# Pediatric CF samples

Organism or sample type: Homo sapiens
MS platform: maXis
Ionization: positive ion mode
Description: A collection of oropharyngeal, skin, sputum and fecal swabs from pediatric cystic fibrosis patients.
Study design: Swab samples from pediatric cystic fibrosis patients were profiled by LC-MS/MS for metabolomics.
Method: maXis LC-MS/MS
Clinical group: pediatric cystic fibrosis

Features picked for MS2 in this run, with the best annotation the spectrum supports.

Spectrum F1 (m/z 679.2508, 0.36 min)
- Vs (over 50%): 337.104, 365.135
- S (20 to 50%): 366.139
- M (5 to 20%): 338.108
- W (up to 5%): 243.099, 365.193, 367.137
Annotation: Level 4: C21H48N2O20P+.

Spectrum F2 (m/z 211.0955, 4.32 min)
- Vs (over 50%): 105.033 [C7H5O+ loss of C4H10O3]
- M (5 to 20%): 83.001, 91.052, 93.069 [C7H9+ loss of C4H6O4], 97.968, 101.023 [C4H5O3+ loss of C7H10O], 105.063, 106.036, 107.085 [C8H11+ loss of C3H4O4], 110.977, 116.001, 117.065, 119.051, 119.084 [C9H11+ loss of C2H4O4], 134.009, 147.967, 149.063, 150.062, 156.039, 156.980, 165.046, 191.061, 196.054, 209.068
Annotation: Ion formula C11H15O4+; adduct and structure open. Estimated probability 0.95.
Structure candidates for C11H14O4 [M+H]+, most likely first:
  0.24 Dimethyl carbate, COC(=O)C1C2C=CC(C2)C1C(=O)OC
  0.06 2-(2-Hydroxyethoxy)ethyl benzoate, O=C(OCCOCCO)c1ccccc1
  0.70 not listed

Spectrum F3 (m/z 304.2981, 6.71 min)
- Vs (over 50%): 91.053 [C7H7+]
- S (20 to 50%): 212.237 [C14H30N+ loss of C7H8]
- M (5 to 20%): 96.097, 96.994, 105.032, 107.048, 134.037, 135.112, 152.996, 163.027, 163.043, 163.066, 183.125, 198.103, 199.020, 209.090, 213.085, 213.235, 215.025, 220.092, 227.133, 229.076, 233.107, 252.121, 255.098, 257.098, 261.109, 261.130, 265.132, 267.060, 279.151
Annotation: Ion formula C21H38N+; adduct and structure open. Class: Benzene and substituted derivatives. Estimated probability 0.99.

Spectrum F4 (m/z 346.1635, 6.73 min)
- Vs (over 50%): 119.048 [C8H7O+], 163.076 [C10H11O2+ loss of C9H13NO3]
- S (20 to 50%): 105.034 [C7H5O+], 149.060 [C9H9O2+ loss of C10H15NO3]
- M (5 to 20%): 91.053 [C7H7+], 120.052, 150.061, 164.078
- W (up to 5%): 66.887, 95.084, 105.056, 106.041, 109.063, 109.090, 118.982, 121.025, 121.099, 149.140, 153.067, 214.992, 230.146, 231.049, 247.067, 249.046, 264.921, 268.103, 281.135, 289.114, 290.133, 293.185, 325.159
Annotation: Likely formula C19H20O5 ([M+NH4]+, ion C19H24NO5+). Class: Benzene and substituted derivatives. Estimated probability 0.95.
Structure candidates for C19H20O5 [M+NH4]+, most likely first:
  0.39 2-(2-benzoyloxyethoxy)ethyl 4-methylbenzoate, Cc1ccc(C(=O)OCCOCCOC(=O)c2ccccc2)cc1
  0.04 Cc1cccc(C(=O)OCCOCCOC(=O)c2ccccc2)c1 (in silico)
  0.57 not listed

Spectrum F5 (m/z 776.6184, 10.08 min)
- Vs (over 50%): 109.101 [C8H13+], 117.090 [C6H13O2+], 133.086, 135.116 [C10H15+], 184.074 [C5H15NO4P+], 199.127, 209.153 [C13H21O2+], 233.175 [C12H25O4+], 277.218, 291.215 [C15H31O5+], 305.248 [C20H33O2+], 322.247, 323.252, 337.099, 365.131, 405.133, 423.129, 465.370 [C25H54O5P+], 597.486, 705.383, 737.510, 773.528, 774.488, 774.538
- S (20 to 50%): 119.097, 131.070 [C6H11O3+], 131.085 [C10H11+], 251.127 [C14H19O4+], 265.213, 295.211, 321.056, 461.290, 507.346, 604.541 [C35H75NO4P+ loss of C8H12O4], 706.482, 719.448
Annotation: Fragments are those of a phosphatidylcholine. Mass fits PC 35:0, C43H86NO8P, as [M+H]+.
